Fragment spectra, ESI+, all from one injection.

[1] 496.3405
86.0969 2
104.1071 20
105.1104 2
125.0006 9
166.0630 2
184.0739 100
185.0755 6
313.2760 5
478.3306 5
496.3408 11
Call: Lipid: LPC 16:0 (C24H50NO7P, [M+H]+). Observed at 6.8 min.
Assigned peaks: 496.3408 C24H51NO7P+ (precursor) | 478.3306 C24H49NO6P+ loss of H2O | 184.0739 C5H15NO4P+ | 125.0006 C2H6O4P+ | 104.1071 C5H14NO+

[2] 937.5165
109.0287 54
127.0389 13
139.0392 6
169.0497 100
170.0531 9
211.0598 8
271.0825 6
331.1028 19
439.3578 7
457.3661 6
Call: The ion is C49H77O17+. Likely class: Prenol lipids. Observed at 6.9 min.
Assigned peaks: 439.3578 C30H47O2+ | 331.1028 C14H19O9+ | 211.0598 C10H11O5+ | 169.0497 C8H9O4+ | 139.0392 C7H7O3+ | 127.0389 C6H7O3+ | 109.0287 C6H5O2+

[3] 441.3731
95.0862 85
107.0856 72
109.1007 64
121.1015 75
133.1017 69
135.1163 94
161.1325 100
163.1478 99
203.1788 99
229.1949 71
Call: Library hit: Soyaspongenol C; C30H48O2; [M+H]+; CC1(C)C=CC2(C)CCC3(C)C(=CCC4C5(C)CCC(O)C(C)(CO)C5CCC43C)C2C1. A positional isomer or stereoisomer could give the same spectrum. Class: Lipids and lipid-like molecules > Prenol lipids. Observed at 7.6 min.
Assigned peaks: 229.1949 C17H25+ | 203.1788 C15H23+ | 163.1478 C12H19+ | 161.1325 C12H17+ | 135.1163 C10H15+ | 133.1017 C10H13+ | 121.1015 C9H13+ | 109.1007 C8H13+ | 107.0856 C8H11+ | 95.0862 C7H11+

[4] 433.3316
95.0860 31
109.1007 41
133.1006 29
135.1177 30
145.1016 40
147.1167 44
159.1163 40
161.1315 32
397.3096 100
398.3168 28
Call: The ion is C27H45O4+. Likely class: Steroids and steroid derivatives. Observed at 6.8 min.
Assigned peaks: 398.3168 C27H42O2+• | 397.3096 C27H41O2+ loss of 2 H2O | 159.1163 C12H15+ | 147.1167 C11H15+ | 145.1016 C11H13+ | 135.1177 C10H15+ | 133.1006 C10H13+ | 109.1007 C8H13+ | 95.0860 C7H11+

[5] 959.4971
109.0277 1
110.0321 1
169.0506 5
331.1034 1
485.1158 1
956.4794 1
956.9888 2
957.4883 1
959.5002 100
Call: Ion C49H76NaO17+, likely [M+Na]+ of C49H76O17; structure open. Another ion of the same compound would help confirm this. Observed at 6.9 min.
Assigned peaks: 959.5002 C49H76NaO17+ (precursor) | 331.1034 C14H19O9+ | 169.0506 C8H9O4+ | 109.0277 C6H5O2+

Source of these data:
Source: Acinonyx jubatus
Mass spectrometer: maXis
Treatment: diet change to new meat diet
Method: C18 positive ESI maXis
Health: healthy
Material: feces
Time: DAY 2
Project: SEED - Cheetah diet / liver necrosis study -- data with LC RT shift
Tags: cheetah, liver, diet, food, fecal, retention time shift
